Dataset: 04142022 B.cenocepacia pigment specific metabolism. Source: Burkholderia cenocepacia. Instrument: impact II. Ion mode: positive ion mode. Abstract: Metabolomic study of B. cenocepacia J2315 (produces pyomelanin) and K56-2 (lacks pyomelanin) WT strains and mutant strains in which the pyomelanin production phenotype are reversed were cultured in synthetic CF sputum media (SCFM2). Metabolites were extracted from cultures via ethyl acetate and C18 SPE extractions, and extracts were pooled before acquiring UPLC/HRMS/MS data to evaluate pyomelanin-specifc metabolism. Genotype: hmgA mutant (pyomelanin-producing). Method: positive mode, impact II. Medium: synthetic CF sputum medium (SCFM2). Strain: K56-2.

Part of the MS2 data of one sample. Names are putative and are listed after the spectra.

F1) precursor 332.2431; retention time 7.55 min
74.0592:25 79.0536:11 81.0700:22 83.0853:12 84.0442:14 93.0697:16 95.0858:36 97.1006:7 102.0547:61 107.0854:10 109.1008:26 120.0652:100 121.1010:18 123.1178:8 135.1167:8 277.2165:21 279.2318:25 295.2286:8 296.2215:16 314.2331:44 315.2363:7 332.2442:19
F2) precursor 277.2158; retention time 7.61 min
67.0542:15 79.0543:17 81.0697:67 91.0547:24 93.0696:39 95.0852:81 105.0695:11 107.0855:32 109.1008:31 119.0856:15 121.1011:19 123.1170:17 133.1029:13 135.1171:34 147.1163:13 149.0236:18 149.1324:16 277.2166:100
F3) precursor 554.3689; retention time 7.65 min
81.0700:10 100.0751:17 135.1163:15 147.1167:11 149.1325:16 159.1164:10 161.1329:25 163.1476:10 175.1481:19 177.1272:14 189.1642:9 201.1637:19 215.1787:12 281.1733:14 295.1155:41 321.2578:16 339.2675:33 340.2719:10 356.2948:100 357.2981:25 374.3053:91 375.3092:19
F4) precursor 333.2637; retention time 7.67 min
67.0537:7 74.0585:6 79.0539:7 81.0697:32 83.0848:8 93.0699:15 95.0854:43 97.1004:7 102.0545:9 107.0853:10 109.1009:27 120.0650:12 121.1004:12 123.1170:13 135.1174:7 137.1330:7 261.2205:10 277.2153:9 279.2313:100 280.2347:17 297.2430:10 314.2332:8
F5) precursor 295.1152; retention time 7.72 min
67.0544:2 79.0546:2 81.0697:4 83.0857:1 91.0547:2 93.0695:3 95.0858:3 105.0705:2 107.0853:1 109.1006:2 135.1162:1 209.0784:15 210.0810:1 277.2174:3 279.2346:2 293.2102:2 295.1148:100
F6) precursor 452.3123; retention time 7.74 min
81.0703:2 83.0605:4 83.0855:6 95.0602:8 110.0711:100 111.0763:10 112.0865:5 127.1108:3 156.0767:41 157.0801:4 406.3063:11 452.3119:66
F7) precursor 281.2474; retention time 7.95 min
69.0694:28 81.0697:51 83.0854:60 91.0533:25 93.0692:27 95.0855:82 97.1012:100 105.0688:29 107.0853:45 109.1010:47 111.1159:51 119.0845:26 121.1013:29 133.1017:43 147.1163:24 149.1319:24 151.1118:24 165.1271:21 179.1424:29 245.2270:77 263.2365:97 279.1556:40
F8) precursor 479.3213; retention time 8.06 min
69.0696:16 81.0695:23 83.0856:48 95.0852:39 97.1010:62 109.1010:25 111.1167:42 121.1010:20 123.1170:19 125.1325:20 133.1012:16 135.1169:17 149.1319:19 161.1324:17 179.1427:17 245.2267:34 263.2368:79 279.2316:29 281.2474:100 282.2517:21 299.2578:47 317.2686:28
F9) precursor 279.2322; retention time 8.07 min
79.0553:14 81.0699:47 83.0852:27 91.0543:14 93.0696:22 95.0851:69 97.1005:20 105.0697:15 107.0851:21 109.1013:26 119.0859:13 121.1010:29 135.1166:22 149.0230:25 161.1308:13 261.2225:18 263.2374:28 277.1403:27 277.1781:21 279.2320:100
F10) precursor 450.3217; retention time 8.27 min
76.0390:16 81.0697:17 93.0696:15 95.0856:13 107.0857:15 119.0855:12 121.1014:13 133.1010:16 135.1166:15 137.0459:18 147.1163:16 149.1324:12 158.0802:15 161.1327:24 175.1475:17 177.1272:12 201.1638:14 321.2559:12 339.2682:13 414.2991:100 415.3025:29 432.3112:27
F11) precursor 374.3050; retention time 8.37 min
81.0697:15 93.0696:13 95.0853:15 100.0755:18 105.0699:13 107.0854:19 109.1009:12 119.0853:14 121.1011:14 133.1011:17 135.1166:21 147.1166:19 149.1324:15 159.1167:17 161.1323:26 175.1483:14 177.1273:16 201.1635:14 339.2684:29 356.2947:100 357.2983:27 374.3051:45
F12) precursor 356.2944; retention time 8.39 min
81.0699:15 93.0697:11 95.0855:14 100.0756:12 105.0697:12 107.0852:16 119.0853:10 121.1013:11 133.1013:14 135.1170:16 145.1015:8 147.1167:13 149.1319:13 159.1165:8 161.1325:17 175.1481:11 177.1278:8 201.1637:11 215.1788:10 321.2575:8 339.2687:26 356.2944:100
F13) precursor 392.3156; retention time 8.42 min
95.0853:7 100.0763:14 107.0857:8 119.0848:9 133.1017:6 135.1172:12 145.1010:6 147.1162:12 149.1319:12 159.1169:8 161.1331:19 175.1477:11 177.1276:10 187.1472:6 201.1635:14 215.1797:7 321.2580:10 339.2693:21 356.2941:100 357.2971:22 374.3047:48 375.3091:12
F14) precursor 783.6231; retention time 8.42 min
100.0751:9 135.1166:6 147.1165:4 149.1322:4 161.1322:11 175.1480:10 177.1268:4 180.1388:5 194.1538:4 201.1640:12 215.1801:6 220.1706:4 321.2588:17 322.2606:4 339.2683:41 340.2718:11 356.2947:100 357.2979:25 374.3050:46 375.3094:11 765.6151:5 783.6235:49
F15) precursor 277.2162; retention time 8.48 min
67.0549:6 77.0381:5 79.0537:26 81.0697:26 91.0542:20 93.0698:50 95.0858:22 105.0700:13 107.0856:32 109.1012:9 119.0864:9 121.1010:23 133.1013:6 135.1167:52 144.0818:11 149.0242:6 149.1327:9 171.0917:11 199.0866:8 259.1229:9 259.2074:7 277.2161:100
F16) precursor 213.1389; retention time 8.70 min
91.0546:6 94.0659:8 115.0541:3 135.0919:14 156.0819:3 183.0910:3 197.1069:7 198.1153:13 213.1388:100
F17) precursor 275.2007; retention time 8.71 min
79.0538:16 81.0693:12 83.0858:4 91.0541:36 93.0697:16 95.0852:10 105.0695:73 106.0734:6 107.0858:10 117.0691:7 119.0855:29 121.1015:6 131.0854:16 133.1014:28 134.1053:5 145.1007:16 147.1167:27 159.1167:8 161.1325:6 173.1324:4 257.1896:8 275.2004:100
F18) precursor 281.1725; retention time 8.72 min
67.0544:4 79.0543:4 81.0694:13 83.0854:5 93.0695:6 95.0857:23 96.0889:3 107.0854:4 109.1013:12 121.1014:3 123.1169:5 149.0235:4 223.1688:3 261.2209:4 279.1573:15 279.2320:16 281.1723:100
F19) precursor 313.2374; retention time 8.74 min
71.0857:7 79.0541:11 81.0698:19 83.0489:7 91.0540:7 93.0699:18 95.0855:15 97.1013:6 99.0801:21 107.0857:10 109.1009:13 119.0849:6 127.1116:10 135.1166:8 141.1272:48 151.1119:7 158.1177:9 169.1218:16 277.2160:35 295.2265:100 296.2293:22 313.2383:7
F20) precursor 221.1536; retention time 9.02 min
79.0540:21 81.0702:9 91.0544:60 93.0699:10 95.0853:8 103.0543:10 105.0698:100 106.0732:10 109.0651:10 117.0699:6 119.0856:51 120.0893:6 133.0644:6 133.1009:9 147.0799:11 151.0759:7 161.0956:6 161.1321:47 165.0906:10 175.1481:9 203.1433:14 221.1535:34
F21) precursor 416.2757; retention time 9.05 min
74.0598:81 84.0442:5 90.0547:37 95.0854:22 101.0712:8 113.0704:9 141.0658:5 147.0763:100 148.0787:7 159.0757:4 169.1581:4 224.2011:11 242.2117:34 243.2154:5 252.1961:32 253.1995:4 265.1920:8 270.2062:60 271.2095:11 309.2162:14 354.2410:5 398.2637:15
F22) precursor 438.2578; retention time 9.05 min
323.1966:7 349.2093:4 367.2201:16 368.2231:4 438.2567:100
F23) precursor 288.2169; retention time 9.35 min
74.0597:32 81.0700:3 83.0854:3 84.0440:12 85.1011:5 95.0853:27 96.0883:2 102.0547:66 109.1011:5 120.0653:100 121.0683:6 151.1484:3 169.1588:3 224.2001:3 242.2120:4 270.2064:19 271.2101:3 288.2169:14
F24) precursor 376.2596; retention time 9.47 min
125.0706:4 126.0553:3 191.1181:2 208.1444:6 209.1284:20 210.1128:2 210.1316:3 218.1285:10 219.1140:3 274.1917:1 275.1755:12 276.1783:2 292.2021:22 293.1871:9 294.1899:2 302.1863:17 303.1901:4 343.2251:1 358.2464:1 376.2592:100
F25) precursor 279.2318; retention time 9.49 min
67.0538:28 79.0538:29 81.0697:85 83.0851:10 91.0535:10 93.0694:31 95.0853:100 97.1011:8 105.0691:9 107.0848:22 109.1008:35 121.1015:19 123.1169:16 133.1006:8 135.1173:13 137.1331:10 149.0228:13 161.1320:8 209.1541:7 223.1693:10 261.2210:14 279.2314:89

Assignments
F1 (332.2431): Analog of FA 13:1 amide of threonine; mass difference +18.0106, +H2O. (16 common, 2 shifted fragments) Ion formula C17H34NO5+. Suggests water added: a hydrated form, or a less dehydrated ion of the same compound. The formula is firmer than the structure.
Fragment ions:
79.0536 = C6H7+
81.0700 = C6H9+
83.0853 = C6H11+
84.0442 = C4H6NO+
93.0697 = C7H9+
95.0858 = C7H11+
97.1006 = C7H13+
102.0547 = C4H8NO2+
107.0854 = C8H11+
109.1008 = C8H13+
120.0652 = C4H10NO3+
121.1010 = C9H13+
135.1167 = C10H15+ loss of C7H19NO5
296.2215 = C17H30NO3+ loss of 2 H2O
314.2331 = C17H32NO4+ loss of H2O
332.2442 = precursor
F2 (277.2158): The ion is C18H29O2+. Class: Fatty Acyls.
Fragment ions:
67.0542 = C5H7+
79.0543 = C6H7+ loss of C12H22O2
81.0697 = C6H9+ loss of C12H20O2
91.0547 = C7H7+ loss of C11H22O2
93.0696 = C7H9+ loss of C11H20O2
95.0852 = C7H11+ loss of C11H18O2
105.0695 = C8H9+ loss of C10H20O2
107.0855 = C8H11+ loss of C10H18O2
109.1008 = C8H13+ loss of C10H16O2
119.0856 = C9H11+ loss of C9H18O2
121.1011 = C9H13+ loss of C9H16O2
123.1170 = C9H15+ loss of C9H14O2
135.1171 = C10H15+ loss of C8H14O2
147.1163 = C11H15+ loss of C7H14O2
149.1324 = C11H17+ loss of C7H12O2
277.2166 = precursor
F3 (554.3689): Ion C30H52NO8+, likely [M+H]+ of C30H51NO8; structure open. Class: Steroids and steroid derivatives.
Fragment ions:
81.0700 = C6H9+
100.0751 = C5H10NO+
135.1163 = C10H15+
147.1167 = C11H15+
149.1325 = C11H17+
159.1164 = C12H15+
161.1329 = C12H17+
163.1476 = C12H19+
175.1481 = C13H19+
177.1272 = C12H17O+
189.1642 = C14H21+
201.1637 = C15H21+
215.1787 = C16H23+
356.2948 = C24H38NO+ loss of C6H14O7
374.3053 = C24H40NO2+ loss of C6H12O6
F4 (333.2637): Ion C18H37O5+, likely [M+H]+ of C18H36O5; structure open. Class: Fatty Acyls.
Fragment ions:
67.0537 = C5H7+
79.0539 = C6H7+
81.0697 = C6H9+
83.0848 = C6H11+
93.0699 = C7H9+
95.0854 = C7H11+
97.1004 = C7H13+
107.0853 = C8H11+
109.1009 = C8H13+
121.1004 = C9H13+
123.1170 = C9H15+
135.1174 = C10H15+ loss of C8H22O5
137.1330 = C10H17+ loss of C8H20O5
261.2205 = C18H29O+ loss of H8O4
279.2313 = C18H31O2+ loss of 3 H2O
297.2430 = C18H33O3+ loss of 2 H2O
F5 (295.1152): Ion C13H20NaO6+, likely [M+Na]+ of C13H20O6; structure open.
Fragment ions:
67.0544 = C5H7+
79.0546 = C6H7+
81.0697 = C6H9+
83.0857 = C6H11+
91.0547 = C7H7+
93.0695 = C7H9+
95.0858 = C7H11+
105.0705 = C8H9+ loss of C5H11NaO6
107.0853 = C8H11+ loss of C5H9NaO6
109.1006 = C8H13+ loss of C5H7NaO6
135.1162 = C10H15+ loss of C3H5NaO6
209.0784 = C9H14NaO4+ loss of C4H6O2
295.1148 = precursor
F6 (452.3123): Ion C24H42N3O5+, likely [M+H]+ of C24H41N3O5; structure open. Class: Carboxylic acids and derivatives.
Fragment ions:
83.0605 = C4H7N2+
83.0855 = C6H11+
95.0602 = C5H7N2+
110.0711 = C5H8N3+
112.0865 = C5H10N3+
156.0767 = C6H10N3O2+
406.3063 = C23H40N3O3+ loss of CH2O2
452.3119 = precursor
Chance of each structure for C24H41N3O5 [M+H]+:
O=C(O)CCCCCCCCCCCCCCCCC(=O)NC(Cc1cnc[nH]1)C(=O)O (in silico): 0.09
O=C(CCCCCCCC1OC1CCCCCCCCO)NC(Cc1cnc[nH]1)C(=O)O (in silico): 0.05
none of these: 0.86
F7 (281.2474): The ion is C18H33O2+. Class: Fatty Acyls.
Fragment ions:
69.0694 = C5H9+
81.0697 = C6H9+
83.0854 = C6H11+ loss of C12H22O2
91.0533 = C7H7+ loss of C11H26O2
93.0692 = C7H9+ loss of C11H24O2
95.0855 = C7H11+ loss of C11H22O2
97.1012 = C7H13+ loss of C11H20O2
105.0688 = C8H9+ loss of C10H24O2
107.0853 = C8H11+ loss of C10H22O2
109.1010 = C8H13+ loss of C10H20O2
111.1159 = C8H15+ loss of C10H18O2
119.0845 = C9H11+ loss of C9H22O2
121.1013 = C9H13+ loss of C9H20O2
133.1017 = C10H13+ loss of C8H20O2
147.1163 = C11H15+ loss of C7H18O2
149.1319 = C11H17+ loss of C7H16O2
151.1118 = C10H15O+ loss of C8H18O
165.1271 = C11H17O+ loss of C7H16O
179.1424 = C12H19O+ loss of C6H14O
245.2270 = C18H29+ loss of 2 H2O
263.2365 = C18H31O+ loss of H2O
F8 (479.3213): Ion C24H47O9+, likely [M+H]+ of C24H46O9; structure open. Class: Fatty Acyls.
Fragment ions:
69.0696 = C5H9+
81.0695 = C6H9+
83.0856 = C6H11+
95.0852 = C7H11+
97.1010 = C7H13+
109.1010 = C8H13+
111.1167 = C8H15+
121.1010 = C9H13+
123.1170 = C9H15+
125.1325 = C9H17+
133.1012 = C10H13+
135.1169 = C10H15+
149.1319 = C11H17+
161.1324 = C12H17+
179.1427 = C12H19O+
245.2267 = C18H29+
263.2368 = C18H31O+
281.2474 = C18H33O2+ loss of C6H14O7
299.2578 = C18H35O3+ loss of C6H12O6
317.2686 = C18H37O4+ loss of C6H10O5
F9 (279.2322): The ion is C18H31O2+. Class: Fatty Acyls. May be an in-source fragment of F8.
Fragment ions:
81.0699 = C6H9+ loss of C12H22O2
83.0852 = C6H11+ loss of C12H20O2
91.0543 = C7H7+ loss of C11H24O2
93.0696 = C7H9+ loss of C11H22O2
95.0851 = C7H11+ loss of C11H20O2
97.1005 = C7H13+ loss of C11H18O2
105.0697 = C8H9+ loss of C10H22O2
107.0851 = C8H11+ loss of C10H20O2
109.1013 = C8H13+ loss of C10H18O2
119.0859 = C9H11+ loss of C9H20O2
121.1010 = C9H13+ loss of C9H18O2
135.1166 = C10H15+ loss of C8H16O2
279.2320 = precursor
F10 (450.3217): Level 3: C26H43NO5 | [M+H]+ | Glycoursodeoxycholic acid or isomer | CC(CCC(=O)NCC(=O)O)C1CCC2C3C(O)CC4CC(O)CCC4(C)C3CCC12C Ambiguous: glycodeoxycholic acid (CC(CCC(=O)NCC(=O)O)C1CCC2C3CCC4CC(O)CCC4(C)C3CC(O)C12C) fits too. Compound class: Lipids and lipid-like molecules / Steroids and steroid derivatives.
Fragment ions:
76.0390 = C2H6NO2+
81.0697 = C6H9+
93.0696 = C7H9+
95.0856 = C7H11+
107.0857 = C8H11+
119.0855 = C9H11+
121.1014 = C9H13+
133.1010 = C10H13+
135.1166 = C10H15+
147.1163 = C11H15+
149.1324 = C11H17+
158.0802 = C7H12NO3+
161.1327 = C12H17+
175.1475 = C13H19+
177.1272 = C12H17O+
201.1638 = C15H21+
339.2682 = C24H35O+ loss of C2H9NO4
414.2991 = C26H40NO3+ loss of 2 H2O
432.3112 = C26H42NO4+ loss of H2O
F11 (374.3050): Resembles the [M+H-H2O]+ spectrum of ChenoDeoxyCholic acid (CC(CCC(=O)O)C1CCC2C3C(O)CC4CC(O)CCC4(C)C3CCC12C, m/z 375.2894); the precursor differs by +HN -O. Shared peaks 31, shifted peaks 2. Ion formula C24H40NO2+. Reads as O replaced by NH (such as acid to amide). The formula is firmer than the structure. Co-elutes with F13, which gives this ion as a fragment: possibly formed in the source.
Fragment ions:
81.0697 = C6H9+
93.0696 = C7H9+
95.0853 = C7H11+
100.0755 = C5H10NO+
105.0699 = C8H9+
107.0854 = C8H11+
109.1009 = C8H13+
119.0853 = C9H11+
121.1011 = C9H13+
133.1011 = C10H13+
135.1166 = C10H15+
147.1166 = C11H15+
149.1324 = C11H17+
159.1167 = C12H15+
161.1323 = C12H17+
175.1483 = C13H19+ loss of C11H21NO2
177.1273 = C12H17O+ loss of C12H23NO
201.1635 = C15H21+ loss of C9H19NO2
339.2684 = C24H35O+ loss of H2O + NH3
356.2947 = C24H38NO+ loss of H2O
374.3051 = precursor
F12 (356.2944): The ion is C24H38NO+. Class: Steroids and steroid derivatives.
Fragment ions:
81.0699 = C6H9+
93.0697 = C7H9+
95.0855 = C7H11+
100.0756 = C5H10NO+
105.0697 = C8H9+
107.0852 = C8H11+
119.0853 = C9H11+
121.1013 = C9H13+
133.1013 = C10H13+
135.1170 = C10H15+
145.1015 = C11H13+
147.1167 = C11H15+
149.1319 = C11H17+
159.1165 = C12H15+ loss of C12H23NO
161.1325 = C12H17+ loss of C12H21NO
175.1481 = C13H19+ loss of C11H19NO
177.1278 = C12H17O+ loss of C12H21N
201.1637 = C15H21+ loss of C9H17NO
215.1788 = C16H23+ loss of C8H15NO
321.2575 = C24H33+ loss of H2O + NH3
339.2687 = C24H35O+ loss of NH3
356.2944 = precursor
F13 (392.3156): Level 3: related to the [M+H]+ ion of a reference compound, CC(CCC(=O)OCCN)C1CCC2C3CC(O)C4CC(O)CCC4(C)C3CCC12C, with -C2H4O (-44.0262 Da). 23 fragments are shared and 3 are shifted. Ion C24H42NO3+, neutral C24H41NO3. The scaffold is a hypothesis.
Fragment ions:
95.0853 = C7H11+
100.0763 = C5H10NO+
107.0857 = C8H11+
119.0848 = C9H11+
133.1017 = C10H13+
135.1172 = C10H15+
147.1162 = C11H15+
149.1319 = C11H17+
159.1169 = C12H15+
161.1331 = C12H17+
175.1477 = C13H19+
177.1276 = C12H17O+
187.1472 = C14H19+
201.1635 = C15H21+ loss of C9H21NO3
215.1797 = C16H23+ loss of C8H19NO3
321.2580 = C24H33+ loss of H9NO3
356.2941 = C24H38NO+ loss of 2 H2O
374.3047 = C24H40NO2+ loss of H2O
F14 (783.6231): The ion is C48H83N2O6+. Class: Steroids and steroid derivatives.
Fragment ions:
100.0751 = C5H10NO+
135.1166 = C10H15+
147.1165 = C11H15+
149.1322 = C11H17+
161.1322 = C12H17+
175.1480 = C13H19+
177.1268 = C12H17O+
180.1388 = C11H18NO+
194.1538 = C12H20NO+
201.1640 = C15H21+
215.1801 = C16H23+
339.2683 = C24H35O+
356.2947 = C24H38NO+
374.3050 = C24H40NO2+
765.6151 = C48H81N2O5+ loss of H2O
783.6235 = precursor
F15 (277.2162): The ion is C18H29O2+. Class: Fatty Acyls.
Fragment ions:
67.0549 = C5H7+
77.0381 = C6H5+
79.0537 = C6H7+ loss of C12H22O2
81.0697 = C6H9+ loss of C12H20O2
91.0542 = C7H7+ loss of C11H22O2
93.0698 = C7H9+ loss of C11H20O2
95.0858 = C7H11+ loss of C11H18O2
105.0700 = C8H9+ loss of C10H20O2
107.0856 = C8H11+ loss of C10H18O2
109.1012 = C8H13+ loss of C10H16O2
121.1010 = C9H13+ loss of C9H16O2
133.1013 = C10H13+ loss of C8H16O2
135.1167 = C10H15+ loss of C8H14O2
149.1327 = C11H17+ loss of C7H12O2
277.2161 = precursor
F16 (213.1389): Ion C14H17N2+, likely [M+H]+ of C14H16N2; structure open. Class: Diazines.
Fragment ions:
91.0546 = C7H7+ loss of C7H10N2
94.0659 = C6H8N+ loss of C8H9N
115.0541 = C9H7+ loss of C5H10N2
135.0919 = C8H11N2+ loss of C6H6
183.0910 = C12H11N2+ loss of C2H6
197.1069 = C13H13N2+ loss of CH4
198.1153 = C13H14N2+•
213.1388 = precursor
F17 (275.2007): The ion is C18H27O2+. Class: Fatty Acyls.
Fragment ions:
79.0538 = C6H7+ loss of C12H20O2
81.0693 = C6H9+ loss of C12H18O2
83.0858 = C6H11+ loss of C12H16O2
91.0541 = C7H7+ loss of C11H20O2
93.0697 = C7H9+ loss of C11H18O2
95.0852 = C7H11+ loss of C11H16O2
105.0695 = C8H9+ loss of C10H18O2
107.0858 = C8H11+ loss of C10H16O2
117.0691 = C9H9+ loss of C9H18O2
119.0855 = C9H11+ loss of C9H16O2
121.1015 = C9H13+ loss of C9H14O2
131.0854 = C10H11+ loss of C8H16O2
133.1014 = C10H13+ loss of C8H14O2
145.1007 = C11H13+ loss of C7H14O2
147.1167 = C11H15+ loss of C7H12O2
159.1167 = C12H15+ loss of C6H12O2
161.1325 = C12H17+ loss of C6H10O2
173.1324 = C13H17+ loss of C5H10O2
257.1896 = C18H25O+ loss of H2O
275.2004 = precursor
F18 (281.1725): Ion C14H26NaO4+, likely [M+Na]+ of C14H26O4; structure open.
Fragment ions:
67.0544 = C5H7+
79.0543 = C6H7+
81.0694 = C6H9+
83.0854 = C6H11+ loss of C8H15NaO4
93.0695 = C7H9+ loss of C7H17NaO4
95.0857 = C7H11+ loss of C7H15NaO4
107.0854 = C8H11+ loss of C6H15NaO4
109.1013 = C8H13+ loss of C6H13NaO4
121.1014 = C9H13+ loss of C5H13NaO4
123.1169 = C9H15+ loss of C5H11NaO4
223.1688 = C14H23O2+ loss of H3NaO2
281.1723 = precursor
Chance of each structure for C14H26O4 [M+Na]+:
Tetradecanedioic acid, O=C(O)CCCCCCCCCCCCC(=O)O: 0.27
none of these: 0.73
F19 (313.2374): The ion is C18H33O4+.
Fragment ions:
71.0857 = C5H11+
79.0541 = C6H7+
81.0698 = C6H9+
83.0489 = C5H7O+
91.0540 = C7H7+
93.0699 = C7H9+
95.0855 = C7H11+
97.1013 = C7H13+
99.0801 = C6H11O+
107.0857 = C8H11+
109.1009 = C8H13+
119.0849 = C9H11+ loss of C9H22O4
127.1116 = C8H15O+ loss of C10H18O3
135.1166 = C10H15+ loss of C8H18O4
141.1272 = C9H17O+ loss of C9H16O3
151.1119 = C10H15O+ loss of C8H18O3
169.1218 = C10H17O2+ loss of C8H16O2
277.2160 = C18H29O2+ loss of 2 H2O
295.2265 = C18H31O3+ loss of H2O
313.2383 = precursor
F20 (221.1536): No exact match. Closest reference: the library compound, CC(=CCCC1(C)C2CCC(C2)C1(C)O)C(=O)O ([M+H-H2O]+ 235.1693), shifted by -14.0157 (-CH2). (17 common, 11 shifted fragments) Ion formula C14H21O2+. Treat the relationship as a lead only.
Fragment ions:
79.0540 = C6H7+ loss of C8H14O2
81.0702 = C6H9+ loss of C8H12O2
91.0544 = C7H7+ loss of C7H14O2
93.0699 = C7H9+ loss of C7H12O2
95.0853 = C7H11+ loss of C7H10O2
103.0543 = C8H7+ loss of C6H14O2
105.0698 = C8H9+ loss of C6H12O2
109.0651 = C7H9O+ loss of C7H12O
117.0699 = C9H9+ loss of C5H12O2
119.0856 = C9H11+ loss of C5H10O2
133.1009 = C10H13+ loss of C4H8O2
147.0799 = C10H11O+ loss of C4H10O
151.0759 = C9H11O2+ loss of C5H10
161.0956 = C11H13O+ loss of C3H8O
161.1321 = C12H17+ loss of C2H4O2
165.0906 = C10H13O2+ loss of C4H8
175.1481 = C13H19+ loss of CH2O2
203.1433 = C14H19O+ loss of H2O
221.1535 = precursor
F21 (416.2757): Ion C20H38N3O6+, likely [M+H]+ of C20H37N3O6; structure open. Class: Carboxylic acids and derivatives.
Fragment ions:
74.0598 = C3H8NO+
84.0442 = C4H6NO+
90.0547 = C3H8NO2+
95.0854 = C7H11+
101.0712 = C4H9N2O+
113.0704 = C5H9N2O+
141.0658 = C6H9N2O2+
147.0763 = C5H11N2O3+
159.0757 = C6H11N2O3+
169.1581 = C11H21O+
224.2011 = C14H26NO+ loss of C6H12N2O5
242.2117 = C14H28NO2+ loss of C6H10N2O4
252.1961 = C15H26NO2+ loss of C5H12N2O4
270.2062 = C15H28NO3+ loss of C5H10N2O3
309.2162 = C17H29N2O3+ loss of C3H9NO3
398.2637 = C20H36N3O5+ loss of H2O
F22 (438.2578): Ion C20H37N3NaO6+, likely [M+Na]+ of C20H37N3O6; structure open.
Fragment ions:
323.1966 = C17H27N2O4+ loss of C3H10NNaO2
349.2093 = C17H30N2NaO4+ loss of C3H7NO2
367.2201 = C17H32N2NaO5+ loss of C3H5NO
438.2567 = precursor
F23 (288.2169): The ion is C15H30NO4+. Class: Carboxylic acids and derivatives.
Fragment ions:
74.0597 = C3H8NO+
84.0440 = C4H6NO+
85.1011 = C6H13+
95.0853 = C7H11+ loss of C8H19NO4
102.0547 = C4H8NO2+ loss of C11H22O2
109.1011 = C8H13+ loss of C7H17NO4
120.0653 = C4H10NO3+ loss of C11H20O
270.2064 = C15H28NO3+ loss of H2O
288.2169 = precursor
F24 (376.2596): The ion is C21H34N3O3+. Class: Benzene and substituted derivatives.
Fragment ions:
125.0706 = C6H9N2O+
126.0553 = C6H8NO2+
191.1181 = C11H15N2O+ loss of C10H19NO2
208.1444 = C11H18N3O+ loss of C10H16O2
209.1284 = C11H17N2O2+ loss of C10H17NO
210.1128 = C11H16NO3+ loss of C10H18N2
218.1285 = C12H16N3O+ loss of C9H18O2
274.1917 = C16H24N3O+ loss of C5H10O2
275.1755 = C16H23N2O2+ loss of C5H11NO
292.2021 = C16H26N3O2+ loss of C5H8O
302.1863 = C17H24N3O2+ loss of C4H10O
376.2592 = precursor
F25 (279.2318): The ion is C18H31O2+. Class: Fatty Acyls.
Fragment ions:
67.0538 = C5H7+
79.0538 = C6H7+
81.0697 = C6H9+ loss of C12H22O2
83.0851 = C6H11+ loss of C12H20O2
91.0535 = C7H7+ loss of C11H24O2
93.0694 = C7H9+ loss of C11H22O2
95.0853 = C7H11+ loss of C11H20O2
97.1011 = C7H13+ loss of C11H18O2
105.0691 = C8H9+ loss of C10H22O2
107.0848 = C8H11+ loss of C10H20O2
109.1008 = C8H13+ loss of C10H18O2
121.1015 = C9H13+ loss of C9H18O2
123.1169 = C9H15+ loss of C9H16O2
133.1006 = C10H13+ loss of C8H18O2
135.1173 = C10H15+ loss of C8H16O2
137.1331 = C10H17+ loss of C8H14O2
161.1320 = C12H17+ loss of C6H14O2
209.1541 = C13H21O2+ loss of C5H10
223.1693 = C14H23O2+ loss of C4H8
261.2210 = C18H29O+ loss of H2O
279.2314 = precursor
